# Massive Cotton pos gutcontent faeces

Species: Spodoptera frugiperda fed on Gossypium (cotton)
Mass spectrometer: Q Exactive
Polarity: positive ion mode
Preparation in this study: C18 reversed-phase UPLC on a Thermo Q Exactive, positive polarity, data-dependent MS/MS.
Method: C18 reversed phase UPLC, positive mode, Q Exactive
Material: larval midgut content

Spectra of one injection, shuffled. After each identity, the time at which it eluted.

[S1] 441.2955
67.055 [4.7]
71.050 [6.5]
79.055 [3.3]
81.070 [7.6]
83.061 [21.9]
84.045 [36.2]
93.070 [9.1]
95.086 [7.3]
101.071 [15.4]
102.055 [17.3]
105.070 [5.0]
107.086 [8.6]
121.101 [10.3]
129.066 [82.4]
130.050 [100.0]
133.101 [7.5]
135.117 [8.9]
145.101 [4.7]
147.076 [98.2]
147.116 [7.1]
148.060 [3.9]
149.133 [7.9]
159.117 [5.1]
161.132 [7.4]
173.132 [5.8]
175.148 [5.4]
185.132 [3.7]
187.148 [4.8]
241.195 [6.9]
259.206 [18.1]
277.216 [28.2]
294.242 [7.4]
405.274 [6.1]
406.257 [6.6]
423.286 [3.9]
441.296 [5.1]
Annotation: Likely formula C23H40N2O6 ([M+H]+, ion C23H41N2O6+). Likely class: Carboxylic acids and derivatives. Retention time: 11.2 min.
Assigned peaks: 441.296 C23H41N2O6+ precursor; 405.274 C23H37N2O4+ loss of 2 H2O; 277.216 C18H29O2+; 259.206 C18H27O+; 241.195 C18H25+; 187.148 C14H19+; 175.148 C13H19+; 173.132 C13H17+; 161.132 C12H17+; 159.117 C12H15+; 149.133 C11H17+; 147.116 C11H15+; 147.076 C5H11N2O3+; 145.101 C11H13+; 135.117 C10H15+; 133.101 C10H13+; 130.050 C5H8NO3+; 129.066 C5H9N2O2+; 121.101 C9H13+; 107.086 C8H11+; 105.070 C8H9+; 102.055 C4H8NO2+; 101.071 C4H9N2O+; 95.086 C7H11+; 93.070 C7H9+; 84.045 C4H6NO+; 83.061 C4H7N2+; 81.070 C6H9+; 71.050 C4H7O+; 67.055 C5H7+

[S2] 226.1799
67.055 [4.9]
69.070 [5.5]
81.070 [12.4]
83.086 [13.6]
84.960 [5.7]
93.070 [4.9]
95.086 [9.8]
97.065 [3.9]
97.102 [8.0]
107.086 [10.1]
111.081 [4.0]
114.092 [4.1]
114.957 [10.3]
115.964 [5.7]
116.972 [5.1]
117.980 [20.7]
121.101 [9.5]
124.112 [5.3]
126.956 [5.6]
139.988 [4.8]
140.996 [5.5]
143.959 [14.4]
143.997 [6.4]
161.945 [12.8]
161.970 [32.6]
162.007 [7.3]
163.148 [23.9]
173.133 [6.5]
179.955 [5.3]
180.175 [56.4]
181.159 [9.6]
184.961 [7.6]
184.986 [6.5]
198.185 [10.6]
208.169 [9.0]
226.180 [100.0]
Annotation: Composition C13H24NO2+; not identified further. Retention time: 11.1 min.
Candidates, with the chance of each: 13-amino-13-oxotridecanoic acid, NC(=O)CCCCCCCCCCCC(=O)O as [M+H-H2O]+ (in silico) 0.09; azacyclotetradecane-2,14-dione, O=C1CCCCCCCCCCCC(=O)N1 as [M+H]+ 0.05; other 0.86
Assigned peaks: 226.180 C13H24NO2+ precursor; 208.169 C13H22NO+ loss of H2O; 198.185 C12H24NO+ loss of CO; 181.159 C12H21O+ loss of CH3NO; 180.175 C12H22N+ loss of CH2O2; 173.133 C13H17+ loss of 2 H2O + NH3; 163.148 C12H19+ loss of CH5NO2; 124.112 C8H14N+; 121.101 C9H13+; 114.092 C6H12NO+; 111.081 C7H11O+; 107.086 C8H11+; 97.102 C7H13+; 97.065 C6H9O+; 95.086 C7H11+; 93.070 C7H9+; 83.086 C6H11+; 81.070 C6H9+; 69.070 C5H9+; 67.055 C5H7+

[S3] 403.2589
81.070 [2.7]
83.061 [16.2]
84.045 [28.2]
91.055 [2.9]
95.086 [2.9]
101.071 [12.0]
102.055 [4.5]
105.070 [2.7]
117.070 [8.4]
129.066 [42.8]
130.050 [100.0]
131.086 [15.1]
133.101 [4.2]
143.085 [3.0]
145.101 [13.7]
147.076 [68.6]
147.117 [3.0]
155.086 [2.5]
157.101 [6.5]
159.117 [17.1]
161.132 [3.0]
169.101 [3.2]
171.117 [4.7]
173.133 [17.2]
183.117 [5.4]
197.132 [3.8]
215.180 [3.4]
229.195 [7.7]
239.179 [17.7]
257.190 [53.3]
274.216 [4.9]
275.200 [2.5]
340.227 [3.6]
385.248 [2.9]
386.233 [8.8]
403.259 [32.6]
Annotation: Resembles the [M+H-H2O]+ spectrum of 3-hydroxylauroyl glutamine (CCCCCCCCCC(O)CC(=O)NC(CCC(N)=O)C(=O)O, m/z 327.2278); the precursor differs by +C6H4. (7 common, 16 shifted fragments) That gives C23H35N2O4+. The scaffold is a hypothesis. Retention time: 11.0 min.
Assigned peaks: 403.259 C23H35N2O4+ precursor; 386.233 C23H32NO4+ loss of NH3; 340.227 C22H30NO2+ loss of CH5NO2; 274.216 C18H28NO+; 257.190 C18H25O+; 239.179 C18H23+; 197.132 C15H17+; 183.117 C14H15+; 173.133 C13H17+; 171.117 C13H15+; 169.101 C13H13+; 159.117 C12H15+; 157.101 C12H13+; 155.086 C12H11+; 147.117 C11H15+; 147.076 C5H11N2O3+; 145.101 C11H13+; 143.085 C11H11+; 133.101 C10H13+; 131.086 C10H11+; 130.050 C5H8NO3+; 129.066 C5H9N2O2+; 102.055 C4H8NO2+; 101.071 C4H9N2O+; 95.086 C7H11+; 84.045 C4H6NO+; 83.061 C4H7N2+; 81.070 C6H9+

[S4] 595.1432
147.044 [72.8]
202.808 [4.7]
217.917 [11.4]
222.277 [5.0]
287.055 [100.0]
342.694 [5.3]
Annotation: Composition C30H27O13+; not identified further. Retention time: 10.7 min.
Candidates, with the chance of each: Cyanidin 3-O-(6-O-p-coumaroyl)glucoside, O=C(C=Cc1ccc(O)cc1)OCC1OC(Oc2cc3c(O)cc(O)cc3[o+]c2-c2ccc(O)c(O)c2)C(O)C(O)C1O as [M]+ 0.27; O=C(C=Cc1ccc(O)cc1)OCC1OC(Oc2cc3c(O)cc(=O)cc-3oc2-c2ccc(O)c(O)c2)C(O)C(O)C1O as [M+H]+ 0.09; buddlenoid A, O=C(C=Cc1ccc(O)cc1)OCC1OC(Oc2cc(O)c3c(=O)c(O)c(-c4ccc(O)cc4)oc3c2)C(O)C(O)C1O as [M+H]+ 0.07; 7-O-(4-Hydroxycinnamoyl) astragalin, O=C(C=Cc1ccc(O)cc1)Oc1cc(O)c2c(=O)c(OC3OC(CO)C(O)C(O)C3O)c(-c3ccc(O)cc3)oc2c1 as [M+H]+ 0.05; O=C(C=Cc1ccc(O)cc1)Oc1ccc(-c2oc3cc(O)cc(O)c3c(=O)c2OC2OC(CO)C(O)C(O)C2O)cc1 as [M+H]+ 0.05; other 0.47
Assigned peaks: 287.055 C15H11O6+; 147.044 C9H7O2+

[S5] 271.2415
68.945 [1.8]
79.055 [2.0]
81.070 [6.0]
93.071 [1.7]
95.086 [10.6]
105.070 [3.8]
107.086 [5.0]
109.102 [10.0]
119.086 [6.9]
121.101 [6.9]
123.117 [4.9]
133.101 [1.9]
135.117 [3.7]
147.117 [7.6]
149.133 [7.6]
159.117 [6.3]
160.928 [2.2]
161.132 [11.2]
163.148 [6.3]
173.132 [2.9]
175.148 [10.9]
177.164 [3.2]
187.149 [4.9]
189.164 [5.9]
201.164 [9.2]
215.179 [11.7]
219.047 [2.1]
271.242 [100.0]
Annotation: Composition C20H31+; not identified further. Retention time: 11.0 min.
Assigned peaks: 271.242 C20H31+ precursor; 215.179 C16H23+ loss of C4H8; 201.164 C15H21+ loss of C5H10; 189.164 C14H21+ loss of C6H10; 187.149 C14H19+ loss of C6H12; 177.164 C13H21+ loss of C7H10; 175.148 C13H19+ loss of C7H12; 173.132 C13H17+ loss of C7H14; 163.148 C12H19+; 161.132 C12H17+; 159.117 C12H15+; 149.133 C11H17+; 147.117 C11H15+; 135.117 C10H15+; 133.101 C10H13+; 123.117 C9H15+; 121.101 C9H13+; 119.086 C9H11+; 109.102 C8H13+; 107.086 C8H11+; 105.070 C8H9+; 95.086 C7H11+; 93.071 C7H9+; 81.070 C6H9+; 79.055 C6H7+

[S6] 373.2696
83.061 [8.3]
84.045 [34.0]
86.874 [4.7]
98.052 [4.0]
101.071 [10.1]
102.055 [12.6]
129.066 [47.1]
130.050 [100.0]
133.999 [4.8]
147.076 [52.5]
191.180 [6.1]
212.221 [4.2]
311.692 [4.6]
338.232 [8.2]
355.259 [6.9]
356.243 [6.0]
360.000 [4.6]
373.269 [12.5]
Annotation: Likely formula C19H36N2O5 ([M+H]+, ion C19H37N2O5+). Likely class: Carboxylic acids and derivatives. Retention time: 11.4 min.
Candidates for C19H36N2O5 [M+H]+, with the chance of each: 3-hydroxytetradecanoyl glutamine, CCCCCCCCCCCC(O)CC(=O)NC(CCC(N)=O)C(=O)O (in silico) 0.12; other 0.88
Assigned peaks: 373.269 C19H37N2O5+ precursor; 356.243 C19H34NO5+ loss of NH3; 355.259 C19H35N2O4+ loss of H2O; 191.180 C14H23+; 147.076 C5H11N2O3+; 130.050 C5H8NO3+; 129.066 C5H9N2O2+; 102.055 C4H8NO2+; 101.071 C4H9N2O+; 84.045 C4H6NO+; 83.061 C4H7N2+

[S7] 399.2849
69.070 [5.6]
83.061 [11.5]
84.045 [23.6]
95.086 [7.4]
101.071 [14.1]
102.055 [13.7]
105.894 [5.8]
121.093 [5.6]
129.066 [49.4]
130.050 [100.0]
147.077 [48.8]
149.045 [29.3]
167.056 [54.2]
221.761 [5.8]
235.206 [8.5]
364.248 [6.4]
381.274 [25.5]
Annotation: Likely formula C21H38N2O5 ([M+H]+, ion C21H39N2O5+). Likely class: Carboxylic acids and derivatives. Retention time: 11.8 min.
Assigned peaks: 381.274 C21H37N2O4+ loss of H2O; 364.248 C21H34NO4+ loss of H2O + NH3; 235.206 C16H27O+; 149.045 C5H9O5+; 147.077 C5H11N2O3+; 130.050 C5H8NO3+; 129.066 C5H9N2O2+; 102.055 C4H8NO2+; 101.071 C4H9N2O+; 95.086 C7H11+; 84.045 C4H6NO+; 83.061 C4H7N2+; 69.070 C5H9+

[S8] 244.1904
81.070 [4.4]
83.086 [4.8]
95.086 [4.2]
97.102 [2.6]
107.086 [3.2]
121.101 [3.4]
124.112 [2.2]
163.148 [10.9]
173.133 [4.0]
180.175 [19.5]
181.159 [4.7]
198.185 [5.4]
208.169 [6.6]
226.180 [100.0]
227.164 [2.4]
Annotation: Likely formula C13H25NO3 ([M+H]+, ion C13H26NO3+). Likely class: Fatty Acyls. Retention time: 11.1 min.
Candidates for C13H25NO3 [M+H]+, with the chance of each: 13-amino-13-oxotridecanoic acid, NC(=O)CCCCCCCCCCCC(=O)O (in silico) 0.21; other 0.79
Assigned peaks: 226.180 C13H24NO2+ loss of H2O; 208.169 C13H22NO+ loss of 2 H2O; 198.185 C12H24NO+ loss of CH2O2; 181.159 C12H21O+ loss of CH5NO2; 180.175 C12H22N+ loss of CH2O2 + H2O; 163.148 C12H19+ loss of CH7NO3; 95.086 C7H11+; 83.086 C6H11+; 81.070 C6H9+

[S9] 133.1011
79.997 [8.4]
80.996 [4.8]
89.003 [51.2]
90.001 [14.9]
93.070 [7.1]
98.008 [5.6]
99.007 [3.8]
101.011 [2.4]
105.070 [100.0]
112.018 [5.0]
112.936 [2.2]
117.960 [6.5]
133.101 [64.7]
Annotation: Composition C10H13+; not identified further. Retention time: 11.0 min.
Assigned peaks: 133.101 C10H13+ precursor; 105.070 C8H9+ loss of C2H4; 93.070 C7H9+ loss of C3H4

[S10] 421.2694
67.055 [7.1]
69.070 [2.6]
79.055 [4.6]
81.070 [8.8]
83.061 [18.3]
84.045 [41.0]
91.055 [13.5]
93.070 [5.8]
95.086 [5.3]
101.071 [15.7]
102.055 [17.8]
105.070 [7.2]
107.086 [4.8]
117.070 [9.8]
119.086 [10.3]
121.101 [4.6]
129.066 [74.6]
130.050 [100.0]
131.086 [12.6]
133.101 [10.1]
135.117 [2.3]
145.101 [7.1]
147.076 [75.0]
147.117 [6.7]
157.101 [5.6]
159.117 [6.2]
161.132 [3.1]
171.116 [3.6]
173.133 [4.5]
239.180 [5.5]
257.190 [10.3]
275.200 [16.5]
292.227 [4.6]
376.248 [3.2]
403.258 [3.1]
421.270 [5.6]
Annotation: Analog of FA 18:3 amide of glutamine; mass difference +13.9793, +O -H2. (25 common, 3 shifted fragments) That gives C23H36N2O5 ([M+H]+). Probably CH2 oxidized to a carbonyl; the site is not known. The scaffold is a hypothesis. Retention time: 11.0 min.
Assigned peaks: 421.270 C23H37N2O5+ precursor; 275.200 C18H27O2+; 257.190 C18H25O+; 173.133 C13H17+; 159.117 C12H15+; 147.117 C11H15+; 147.076 C5H11N2O3+; 145.101 C11H13+; 135.117 C10H15+; 133.101 C10H13+; 131.086 C10H11+; 130.050 C5H8NO3+; 129.066 C5H9N2O2+; 121.101 C9H13+; 119.086 C9H11+; 117.070 C9H9+; 107.086 C8H11+; 105.070 C8H9+; 102.055 C4H8NO2+; 101.071 C4H9N2O+; 95.086 C7H11+; 93.070 C7H9+; 91.055 C7H7+; 84.045 C4H6NO+; 83.061 C4H7N2+; 81.070 C6H9+; 79.055 C6H7+

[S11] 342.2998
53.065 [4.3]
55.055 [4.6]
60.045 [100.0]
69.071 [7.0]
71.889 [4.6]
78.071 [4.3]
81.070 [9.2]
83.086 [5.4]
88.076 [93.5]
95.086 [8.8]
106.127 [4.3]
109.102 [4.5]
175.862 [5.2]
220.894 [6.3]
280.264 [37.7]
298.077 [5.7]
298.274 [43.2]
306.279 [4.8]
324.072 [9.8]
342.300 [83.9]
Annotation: Tentative composition C20H40NO3+. Retention time: 11.5 min.
Assigned peaks: 342.300 C20H40NO3+ precursor; 306.279 C20H36NO+ loss of 2 H2O; 298.274 C18H36NO2+ loss of C2H4O; 280.264 C18H34NO+ loss of C2H6O2; 109.102 C8H13+; 95.086 C7H11+; 88.076 C4H10NO+; 83.086 C6H11+; 81.070 C6H9+; 69.071 C5H9+; 60.045 C2H6NO+; 55.055 C4H7+

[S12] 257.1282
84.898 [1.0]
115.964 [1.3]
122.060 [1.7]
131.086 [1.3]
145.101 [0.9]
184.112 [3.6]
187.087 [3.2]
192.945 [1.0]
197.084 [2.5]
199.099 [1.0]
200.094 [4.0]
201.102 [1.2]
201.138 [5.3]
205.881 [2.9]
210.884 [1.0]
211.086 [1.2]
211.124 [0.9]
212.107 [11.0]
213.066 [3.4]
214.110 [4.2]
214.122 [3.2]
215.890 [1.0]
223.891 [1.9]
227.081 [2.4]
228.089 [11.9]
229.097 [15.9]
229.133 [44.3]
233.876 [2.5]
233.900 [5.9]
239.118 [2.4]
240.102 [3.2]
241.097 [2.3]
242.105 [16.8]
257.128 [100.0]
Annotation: Composition C15H17N2O2+; not identified further. Retention time: 11.0 min.
Assigned peaks: 257.128 C15H17N2O2+ precursor; 242.105 C14H14N2O2+•; 241.097 C14H13N2O2+ loss of CH4; 240.102 C15H14NO2+ loss of NH3; 239.118 C15H15N2O+ loss of H2O; 229.133 C14H17N2O+ loss of CO; 229.097 C13H13N2O2+ loss of C2H4; 228.089 C13H12N2O2+•; 227.081 C13H11N2O2+ loss of C2H6; 214.122 C14H16NO+ loss of HNCO; 213.066 C12H9N2O2+ loss of C3H8; 212.107 C14H14NO+ loss of CH3NO; 201.138 C13H17N2+ loss of C2O2; 187.087 C11H11N2O+ loss of C4H6O; 184.112 C13H14N+ loss of C2H3NO2
